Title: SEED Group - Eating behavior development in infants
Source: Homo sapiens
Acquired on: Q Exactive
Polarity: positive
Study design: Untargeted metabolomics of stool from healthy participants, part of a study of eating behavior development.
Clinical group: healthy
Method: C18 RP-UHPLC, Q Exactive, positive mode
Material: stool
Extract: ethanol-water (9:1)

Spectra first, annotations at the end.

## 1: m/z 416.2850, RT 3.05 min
strong (>30%): 73.065 [C4H9O+] 86.096 89.060 [C4H9O2+] 117.091 [C6H13O2+] 133.086
medium (5-30%): 70.065 72.081 73.029 [C3H5O2+] 84.081 87.044 [C4H7O2+] 116.071 161.117 [C8H17O3+] 170.060 177.112 [C8H17O4+] 185.128 399.259 [C18H39O9+ loss of NH3]
weak (<5%): 129.102 134.089 157.134 171.113
## 2: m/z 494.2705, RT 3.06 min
strong (>30%): 86.096 [C5H12N+] 128.107 [C7H14NO+] 243.134 [C11H19N2O4+]
medium (5-30%): 60.045 [C2H6NO+] 70.065 [C4H8N+] 132.102 [C6H14NO2+] 169.134 [C9H17N2O+] 173.128 [C8H17N2O2+] 197.128 [C10H17N2O2+] 201.123 [C9H17N2O3+] 215.139 [C10H19N2O3+] 219.134 [C9H19N2O4+] 225.123 [C11H17N2O3+] 230.138 [C11H20NO4+] 261.144 [C11H21N2O5+] 299.159 [C14H23N2O5+ loss of C7H17NO5] 332.217 [C15H30N3O5+ loss of C6H10O5] 374.229 [C17H32N3O6+ loss of C4H8O4] 410.228 [C20H32N3O6+ loss of CH8O4] 440.239 [C21H34N3O7+ loss of 3 H2O]
weak (<5%): 85.028 [C4H5O2+] 100.112 [C6H14N+] 120.081 [C8H10N+] 187.144 [C9H19N2O2+] 251.139 [C13H19N2O3+]
## 3: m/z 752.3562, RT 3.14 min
strong (>30%): 70.065 [C4H8N+] 213.123 [C10H17N2O3+]
medium (5-30%): 79.054 [C6H7+] 81.034 [C5H5O+] 83.049 [C5H7O+] 116.071 [C5H10NO2+] 180.102 [C10H14NO2+] 216.123 [C10H18NO4+] 245.128 [C14H17N2O2+] 311.141 [C16H16FN6+] 329.153 339.138 360.192
weak (<5%): 81.070 [C6H9+] 95.049 [C6H7O+] 105.070 [C8H9+] 120.081 [C8H10N+] 214.127 217.134 281.129
## 4: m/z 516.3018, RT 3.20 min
strong (>30%): 87.044 [C4H7O2+] 89.060 [C4H9O2+] 103.039 [C4H7O3+] 133.086
medium (5-30%): 59.050 [C3H7O+] 70.065 72.081 73.029 [C3H5O2+] 86.096 103.075 [C5H11O2+] 115.075 [C6H11O2+] 116.071 131.070 [C6H11O3+] 143.118 147.065 [C6H11O4+] 171.113 175.096 [C8H15O4+] 177.112 [C8H17O4+] 191.091 [C8H15O5+] 195.113 201.123 229.118 286.139 447.347 516.303 [precursor]
weak (<5%): 84.081 121.086 [C5H13O3+] 145.050 [C6H9O4+]
## 5: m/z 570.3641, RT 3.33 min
strong (>30%): 72.045 [C3H6NO+] 96.044 [C5H6NO+] 162.076 [C6H12NO4+]
medium (5-30%): 70.065 [C4H8N+] 84.044 [C4H6NO+] 89.060 [C4H9O2+] 98.060 [C5H8NO+] 126.055 [C6H8NO2+] 144.065 [C6H10NO3+] 213.123
## 6: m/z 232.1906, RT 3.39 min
strong (>30%): 88.076 [C4H10NO+ loss of C8H16O2] 186.185 [C11H24NO+ loss of CH2O2] 208.955 232.191 [precursor]
medium (5-30%): 70.065 [C4H8N+ loss of C8H18O3] 72.081 [C4H10N+ loss of C8H16O3] 74.060 [C3H8NO+ loss of C9H18O2] 84.081 [C5H10N+ loss of C7H16O3] 84.960 86.096 [C5H12N+ loss of C7H14O3] 93.070 [C7H9+ loss of C5H17NO3] 95.085 [C7H11+ loss of C5H15NO3] 102.055 [C4H8NO2+ loss of C8H18O] 120.066 [C4H10NO3+ loss of C8H16] 214.144 214.179 226.965
weak (<5%): 56.050 [C3H6N+ loss of C9H20O3] 56.965 57.070 [C4H9+ loss of C8H17NO3] 69.070 [C5H9+ loss of C7H17NO3] 71.086 [C5H11+ loss of C7H15NO3] 107.086 [C8H11+ loss of C4H15NO3] 120.081 [C8H10N+ loss of C4H16O3] 129.102 176.938 187.188 204.933
## 7: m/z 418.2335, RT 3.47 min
strong (>30%): 193.097 [C10H13N2O2+] 294.157 [C15H22N2O4+•] 418.234 [precursor]
medium (5-30%): 70.065 [C4H8N+] 72.081 [C4H10N+] 86.096 [C5H12N+] 116.070 [C5H10NO2+] 148.075 [C9H10NO+] 166.086 [C9H12NO2+] 205.097 [C11H13N2O2+] 247.144 [C14H19N2O2+ loss of C8H13NO3] 249.159 [C14H21N2O2+ loss of C8H11NO3] 275.139 [C15H19N2O3+ loss of C7H13NO2] 293.149 [C15H21N2O4+ loss of C7H11NO] 295.160 301.153 319.165 [C17H23N2O4+ loss of C5H9NO]
weak (<5%): 84.081 [C5H10N+] 89.060 180.102 [C10H14NO2+] 273.159 [C16H21N2O2+ loss of C6H11NO3]
## 8: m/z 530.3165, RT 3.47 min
strong (>30%): 89.060 [C4H9O2+] 187.096 [C9H15O4+]
medium (5-30%): 69.070 [C5H9+] 70.065 85.028 [C4H5O2+] 86.096 87.044 [C4H7O2+] 125.060 [C7H9O2+] 133.086 143.070 [C7H11O3+] 169.086 [C9H13O3+] 177.112 [C8H17O4+] 203.081 231.123 [C11H19O5+] 275.148 [C13H23O6+] 319.175
weak (<5%): 97.065 [C6H9O+] 229.156 495.280 [C23H43O11+ loss of H2O + NH3]
## 9: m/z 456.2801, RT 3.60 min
strong (>30%): 201.112 [C10H17O4+]
medium (5-30%): 70.065 72.081 83.086 [C6H11+] 84.081 86.096 89.060 [C4H9O2+] 116.070 133.086 245.138 [C12H21O5+] 289.164 421.242 [C20H37O9+ loss of H2O + NH3]
weak (<5%): 87.044 [C4H7O2+] 183.101 [C10H15O3+] 202.115
## 10: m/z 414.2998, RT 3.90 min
strong (>30%): 76.039 [C2H6NO2+] 86.096 89.060 135.117 [C10H15+] 147.117 [C11H15+] 158.081 [C7H12NO3+] 161.132 [C12H17+] 175.148 [C13H19+] 215.179 [C16H23+ loss of C10H17NO3] 321.257 [C24H33+ loss of C2H7NO3] 339.268 [C24H35O+ loss of C2H5NO2] 414.300 [precursor]
medium (5-30%): 70.065 81.070 [C6H9+] 85.065 [C5H9O+] 93.070 [C7H9+] 95.085 [C7H11+] 105.070 [C8H9+] 107.085 [C8H11+] 109.101 [C8H13+] 116.071 119.085 [C9H11+] 121.101 [C9H13+] 133.086 133.101 149.132 [C11H17+] 159.117 [C12H15+] 201.163 [C15H21+]
## 11: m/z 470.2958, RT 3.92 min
strong (>30%): 215.128 [C11H19O4+]
medium (5-30%): 86.096 87.044 [C4H7O2+] 89.060 [C4H9O2+] 125.096 [C8H13O+] 133.086 216.131 259.154 303.179 435.258 [C21H39O9+ loss of H2O + NH3]
weak (<5%): 103.039 [C4H7O3+]
## 12: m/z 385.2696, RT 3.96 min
strong (>30%): 226.180 [C13H24NO2+ loss of C7H13NO3] 272.185 [C14H26NO4+ loss of C6H11NO]
medium (5-30%): 86.096 [C5H12N+] 208.170 [C13H22NO+ loss of C7H15NO4] 273.189 385.268 [precursor]
## 13: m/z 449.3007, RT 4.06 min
strong (>30%): 204.138 [C13H18NO+] 222.149 [C13H20NO2+] 449.301 [precursor]
medium (5-30%): 69.070 [C5H9+] 86.096 [C5H12N+] 89.060 132.102 [C6H14NO2+] 223.152
weak (<5%): 140.107 [C8H14NO+]
## 14: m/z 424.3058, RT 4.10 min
strong (>30%): 307.241 [C23H31+ loss of CH11NO5] 353.248 [C24H33O2+ loss of H9NO3] 371.258 [C24H35O3+ loss of 2 H2O + NH3] 389.269 [C24H37O4+ loss of H2O + NH3]
medium (5-30%): 81.070 [C6H9+] 95.085 [C7H11+] 107.085 [C8H11+] 109.101 [C8H13+] 145.101 [C11H13+] 147.117 [C11H15+] 157.101 [C12H13+] 159.117 [C12H15+] 161.132 [C12H17+] 185.132 [C14H17+] 197.132 [C15H17+] 199.133 [C11H19O3+] 199.149 [C15H19+] 211.148 [C16H19+] 213.164 [C16H21+] 225.164 [C17H21+ loss of C7H21NO5] 231.174 [C16H23O+ loss of C8H19NO4] 243.138 317.226 325.252 [C23H33O+ loss of CH9NO4] 335.236 [C24H31O+ loss of H11NO4] 354.251 390.272 407.279 [C24H39O5+ loss of NH3]
## 15: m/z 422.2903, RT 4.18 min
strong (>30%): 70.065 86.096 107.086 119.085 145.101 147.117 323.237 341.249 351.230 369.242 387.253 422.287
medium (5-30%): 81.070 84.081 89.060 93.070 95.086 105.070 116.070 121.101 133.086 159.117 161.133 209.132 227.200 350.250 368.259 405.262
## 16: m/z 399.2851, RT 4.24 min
strong (>30%): 240.196 [C14H26NO2+ loss of C7H13NO3] 286.201 [C15H28NO4+ loss of C6H11NO]
medium (5-30%): 86.096 [C5H12N+] 154.123 [C9H16NO+] 287.204 399.285 [precursor]
## 17: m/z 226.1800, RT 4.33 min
strong (>30%): 81.070 [C6H9+ loss of C7H15NO2] 83.086 [C6H11+ loss of C7H13NO2] 95.085 [C7H11+ loss of C6H13NO2] 107.085 [C8H11+ loss of C5H13NO2] 110.060 [C6H8NO+ loss of C7H16O] 121.101 [C9H13+ loss of C4H11NO2] 163.148 [C12H19+ loss of CH5NO2] 180.175 [C12H22N+ loss of CH2O2] 184.969 226.180 [precursor]
medium (5-30%): 55.055 [C4H7+ loss of C9H17NO2] 57.070 [C4H9+ loss of C9H15NO2] 67.055 [C5H7+ loss of C8H17NO2] 69.070 [C5H9+ loss of C8H15NO2] 79.054 [C6H7+ loss of C7H17NO2] 84.081 [C5H10N+ loss of C8H14O2] 84.960 86.097 [C5H12N+ loss of C8H12O2] 93.070 [C7H9+ loss of C6H15NO2] 97.101 [C7H13+ loss of C6H11NO2] 100.076 [C5H10NO+ loss of C8H14O] 109.101 [C8H13+ loss of C5H11NO2] 124.112 [C8H14N+ loss of C5H10O2] 125.096 [C8H13O+ loss of C5H11NO] 149.132 [C11H17+ loss of C2H7NO2] 162.007 166.123 [C10H16NO+ loss of C3H8O] 181.158 [C12H21O+ loss of CH3NO]
## 18: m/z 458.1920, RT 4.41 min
strong (>30%): 89.060 [C4H9O2+] 143.107 [C8H15O2+] 299.102 [C16H15N2O4+ loss of C7H13NO3] 309.086 [C17H13N2O4+ loss of C6H15NO3] 327.097 [C17H15N2O5+ loss of C6H13NO2] 440.181 [C23H26N3O6+ loss of H2O]
medium (5-30%): 70.065 [C4H8N+] 81.070 [C6H9+] 84.081 [C5H10N+] 86.096 [C5H12N+] 87.044 [C4H7O2+] 95.085 [C7H11+] 107.085 [C8H11+] 133.086 144.081 [C10H10N+] 144.110 165.091 [C10H13O2+] 215.127 [C11H19O4+] 227.081 [C13H11N2O2+] 255.076 [C14H11N2O3+] 272.164 [C17H22NO2+ loss of C6H6N2O5] 279.076 [C16H11N2O3+ loss of C7H17NO4] 291.076 368.161 [C20H22N3O4+ loss of C3H6O3] 392.161 [C22H22N3O4+ loss of CH6O3] 394.176 [C22H24N3O4+ loss of CH2O2 + H2O] 412.187 [C22H26N3O5+ loss of CH2O2] 458.191 [precursor]
## 19: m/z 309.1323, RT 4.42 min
strong (>30%): 195.101 [C11H15O3+ loss of C5H6O3] 197.081 [C10H13O4+ loss of C6H8O2] 199.075 [C13H11O2+ loss of C3H10O4] 217.086 [C13H13O3+ loss of C3H8O3] 231.101 [C14H15O3+ loss of C2H6O3] 259.096 [C15H15O4+ loss of CH6O2] 263.127 [C15H19O4+ loss of CH2O2] 291.122 [C16H19O5+ loss of H2O] 309.131 [precursor]
medium (5-30%): 84.081 86.097 171.080 [C12H11O+ loss of C4H10O5] 189.055 [C11H9O3+ loss of C5H12O3] 189.091 [C12H13O2+ loss of C4H8O4] 195.065 [C10H11O4+ loss of C6H10O2] 203.106 [C13H15O2+ loss of C3H6O4] 211.060 [C10H11O5+ loss of C6H10O] 213.091 [C14H13O2+ loss of C2H8O4] 221.081 [C12H13O4+ loss of C4H8O2] 227.071 [C14H11O3+ loss of C2H10O3] 235.096 [C13H15O4+ loss of C3H6O2] 241.086 [C15H13O3+ loss of CH8O3] 245.081 [C14H13O4+ loss of C2H8O2] 247.096 [C14H15O4+ loss of C2H6O2] 249.111 [C14H17O4+ loss of C2H4O2] 273.112 [C16H17O4+ loss of 2 H2O] 277.106 [C15H17O5+ loss of CH4O] 286.931
## 20: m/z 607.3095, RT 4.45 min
strong (>30%): 166.086 [C9H12NO2+] 180.102 [C10H14NO2+] 303.169 [C17H23N2O3+]
medium (5-30%): 124.076 [C7H10NO+] 148.076 [C9H10NO+] 273.159 [C16H21N2O2+] 287.138 [C16H19N2O3+] 291.170 [C16H23N2O3+] 305.149 [C16H21N2O4+]
weak (<5%): 181.105
## 21: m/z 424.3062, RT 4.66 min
strong (>30%): 60.081 [C3H10N+] 67.055 [C5H7+] 69.070 [C5H9+] 70.065 [C4H8N+] 79.054 [C6H7+] 81.070 [C6H9+] 84.081 [C5H10N+] 85.029 [C4H5O2+] 86.096 [C5H12N+] 93.070 [C7H9+] 95.086 [C7H11+] 107.085 [C8H11+] 109.101 [C8H13+] 119.086 [C9H11+] 121.101 [C9H13+] 126.022 130.086 [C6H12NO2+] 133.101 135.117 [C10H15+] 166.123 [C10H16NO+] 353.247 [C24H33O2+ loss of H9NO3] 371.258 [C24H35O3+ loss of 2 H2O + NH3] 389.267
medium (5-30%): 89.060 109.065 [C7H9O+] 137.060 [C8H9O2+] 145.101 [C11H13+] 243.138
## 22: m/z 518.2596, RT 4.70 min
strong (>30%): 89.060 [C4H9O2+] 95.049 [C6H7O+] 117.070 [C9H9+] 142.938 143.085 [C11H11+] 201.127 [C14H17O+] 261.148 [C16H21O3+]
medium (5-30%): 67.055 [C5H7+] 70.065 79.054 [C6H7+] 81.070 [C6H9+] 86.096 87.044 [C4H7O2+] 91.054 [C7H7+] 93.070 [C7H9+] 105.070 [C8H9+] 119.086 [C9H11+] 121.065 [C8H9O+] 129.070 [C10H9+] 131.086 [C10H11+] 133.086 147.080 [C10H11O+] 155.085 [C12H11+] 157.101 [C12H13+] 159.117 [C12H15+] 183.117 [C14H15+] 226.179 321.170 [C18H25O5+ loss of C6H15NO6]

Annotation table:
1 (416.2850): The ion is C18H42NO9+. Likely class: Organooxygen compounds.
2 (494.2705): C21H40N3O10+; most likely C21H39N3O10 as [M+H]+. No structure assigned.
3 (752.3562): Ion C41H47FN7O6+; neutral C41H46FN7O6, RDBE 22; structure open.
4 (516.3018): The ion is C22H46NO12+.
5 (570.3641): C30H52NO9+; most likely C30H51NO9 as [M+H]+. No structure assigned. Likely class: Steroids and steroid derivatives.
6 (232.1906): C12H26NO3+; most likely C12H25NO3 as [M+H]+. No structure assigned. Likely class: Carboxylic acids and derivatives.
7 (418.2335): Formula only (level 4): C22H31N3O5, [M+H]+.
8 (530.3165): C23H48NO12+; most likely C23H44O12 as [M+NH4]+. No structure assigned.
Structure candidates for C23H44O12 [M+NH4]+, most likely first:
- O=C(O)CCCCCC(=O)OCCOCCOCCOCCOCCOCCOCCOCCO (in silico), p=0.16
- something else, p=0.84
9 (456.2801): C20H42NO10+; most likely C20H38O10 as [M+NH4]+. No structure assigned.
Structure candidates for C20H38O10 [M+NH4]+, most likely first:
- O=C(O)CCCCCCC(=O)OCCOCCOCCOCCOCCOCCO (in silico), p=0.18
- something else, p=0.82
10 (414.2998): [M+H-2H2O]+, C26H43NO5, CC(CCC(=O)NCC(=O)O)C1CCC2C3C(O)CC4CC(O)CCC4(C)C3CCC12C, Glycoursodeoxycholic acid [level 2]. Class: Lipids and lipid-like molecules / Steroids and steroid derivatives.
11 (470.2958): C21H44NO10+; most likely C21H40O10 as [M+NH4]+. No structure assigned.
Structure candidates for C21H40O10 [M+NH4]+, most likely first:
- O=C(O)CCCCCCCC(=O)OCCOCCOCCOCCOCCOCCO (in silico), p=0.19
- something else, p=0.81
12 (385.2696): Tentative composition C20H37N2O5+.
13 (449.3007): Tentative composition C25H41N2O5+.
14 (424.3058): [M+NH4]+ of C24H38O5: 3-alpha-7-beta-12-keto, CC(CCC(=O)O)C1CCC2C3C(O)CC4CC(O)CCC4(C)C3CC(=O)C12C, or an isomer much like it. Likely class: Steroids and steroid derivatives.
Structure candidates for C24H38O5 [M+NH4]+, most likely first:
- 3-alpha-7-beta-12-keto, CC(CCC(=O)O)C1CCC2C3C(O)CC4CC(O)CCC4(C)C3CC(=O)C12C, p=0.39
- something else, p=0.61
15 (422.2903): No annotation.
16 (399.2851): Tentative composition C21H39N2O5+.
17 (226.1800): The ion is C13H24NO2+.
18 (458.1920): C23H28N3O7+; most likely C23H27N3O7 as [M+H]+. No structure assigned.
19 (309.1323): Formula only (level 4): C16H20O6, [M+H]+.
20 (607.3095): The ion is C33H43N4O7+. Likely class: Tetrapyrroles and derivatives.
21 (424.3062): Level 3: CAR 17:3;O | C24H41NO5 | [M+H]+.
22 (518.2596): C24H40NO11+; most likely C24H36O11 as [M+NH4]+. No structure assigned.
